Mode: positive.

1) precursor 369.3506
(67.054 24%)[C5H7+] (69.070 19%)[C5H9+] (81.070 44%)[C6H9+] (93.070 20%)[C7H9+] (95.085 44%)[C7H11+] (105.070 22%)[C8H9+] (107.085 19%)[C8H11+] (109.101 38%)[C8H13+] (119.085 19%)[C9H11+] (133.101 18%)[C10H13+] (135.117 30%)[C10H15+] (147.116 49%)[C11H15+] (161.132 37%)[C12H17+] (369.351 100%)[C27H45+ precursor]
ID: The ion is C27H45+. Retention 6.2 min.

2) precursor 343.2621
(67.054 26%)[C5H7+] (79.054 18%)[C6H7+] (81.070 28%)[C6H9+] (91.054 26%)[C7H7+] (93.070 30%)[C7H9+] (95.085 23%)[C7H11+] (105.070 19%)[C8H9+] (107.085 18%)[C8H11+] (119.085 20%)[C9H11+] (131.085 23%)[C10H11+] (133.101 16%)[C10H13+] (145.101 22%)[C11H13+] (311.237 22%)[C22H31O+] (343.262 100%)[C23H35O2+ precursor]
ID: Formula only (level 4): ion C23H35O2+; adduct uncertain. Retention 6.2 min.

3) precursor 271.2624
(55.054 21%)[C4H7+] (57.070 46%)[C4H9+] (67.054 15%)[C5H7+] (69.070 29%)[C5H9+] (71.085 20%)[C5H11+] (81.070 23%)[C6H9+] (83.085 16%)[C6H11+] (93.070 9%)[C7H9+] (95.085 20%)[C7H11+] (97.101 13%)[C7H13+] (103.075 18%)[C5H11O2+] (109.101 13%)[C8H13+] (117.091 10%)[C6H13O2+] (271.263 100%)[C17H35O2+ precursor]
ID: C17H35O2+; most likely C17H34O2 as [M+H]+. No structure assigned. Retention 6.2 min.

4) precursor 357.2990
(55.054 66%)[C4H7+] (67.054 81%)[C5H7+] (69.070 67%)[C5H9+] (79.054 46%)[C6H7+] (81.070 97%)[C6H9+] (83.085 86%)[C6H11+] (93.070 62%)[C7H9+] (95.085 100%)[C7H11+] (109.101 55%)[C8H13+] (121.101 84%)[C9H13+] (135.117 53%)[C10H15+] (247.241 73%)[C18H31+] (265.252 97%)[C18H33O+] (339.289 70%)[C21H39O3+]
ID: [M+H]+ of MG 18:1, C21H40O4; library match, given at the level the spectrum supports. Double-bond position and branching are not determined. Retention 6.2 min.

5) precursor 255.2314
(55.054 75%)[C4H7+] (57.070 100%)[C4H9+] (67.054 49%)[C5H7+] (69.070 98%)[C5H9+] (71.085 42%)[C5H11+] (81.070 77%)[C6H9+] (83.085 65%)[C6H11+] (93.070 47%)[C7H9+] (95.085 60%)[C7H11+] (107.085 40%)[C8H11+] (109.101 47%)[C8H13+] (121.101 41%)[C9H13+] (130.159 60%) (219.211 40%)[C16H27+]
ID: [M+H-H2O]+, C16H32O3, O=C(O)CCCCCCCCCCCCCCCO, 16-hydroxypalmitic acid [level 2] Shorthand FA 16:0;O. The spectrum does not place double bonds or branches. Retention 6.1 min.

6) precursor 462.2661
(105.070 20%)[C8H9+] (107.085 17%)[C8H11+] (119.085 16%)[C9H11+] (126.022 99%)[C2H8NO3S+] (145.101 17%)[C11H13+] (157.101 16%)[C12H13+] (159.116 20%)[C12H15+] (199.148 19%)[C15H19+] (208.063 19%)[C7H14NO4S+] (209.132 25%)[C16H17+] (227.143 16%) (319.242 26%)[C24H31+] (337.252 63%)[C24H33O+] (462.266 100%)[C26H40NO4S+ precursor]
ID: Level 3: related to the [M+H-2H2O]+ ion of Taurocholic acid, CC(CCC(=O)NCCS(=O)(=O)O)C1CCC2C3C(O)CC4CC(O)CCC4(C)C3CC(O)C12C, with -H2O (-18.0106 Da). That gives C26H40NO4S+. Retention 6.2 min.

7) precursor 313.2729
(55.054 15%)[C4H7+] (57.034 14%)[C3H5O+] (57.070 48%)[C4H9+] (67.054 15%)[C5H7+] (69.070 16%)[C5H9+] (71.085 25%)[C5H11+] (81.070 25%)[C6H9+] (83.085 16%)[C6H11+] (84.959 6%) (85.101 14%)[C6H13+] (95.085 26%)[C7H11+] (97.101 10%)[C7H13+] (109.101 13%)[C8H13+] (313.273 100%)[C19H37O3+ precursor]
ID: The ion is C19H37O3+. Retention 6.2 min.

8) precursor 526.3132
(57.070 30%)[C4H9+] (60.045 14%)[C2H6NO+] (71.085 16%)[C5H11+] (81.070 11%)[C6H9+] (85.101 10%)[C6H13+] (88.039 73%)[C3H6NO2+] (95.085 13%)[C7H11+] (98.984 39%)[H4O4P+] (106.050 33%)[C3H8NO3+] (109.101 7%)[C8H13+] (155.010 29%)[C3H8O5P+] (341.304 100%)[C21H41O3+] (354.299 8%)[C21H40NO3+] (421.270 23%)[C21H42O6P+]
ID: [M+H]+ of LPS 18:0, C24H48NO9P. Retention 6.1 min.

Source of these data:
Organism or sample type: Mus musculus
Instrument: Q Exactive
Time: 89 days
Health: uninfected
Stomach position: left
Method: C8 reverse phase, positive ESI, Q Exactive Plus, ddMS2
Material: stomach tissue
Study: Mice GIMap Stomach Positive
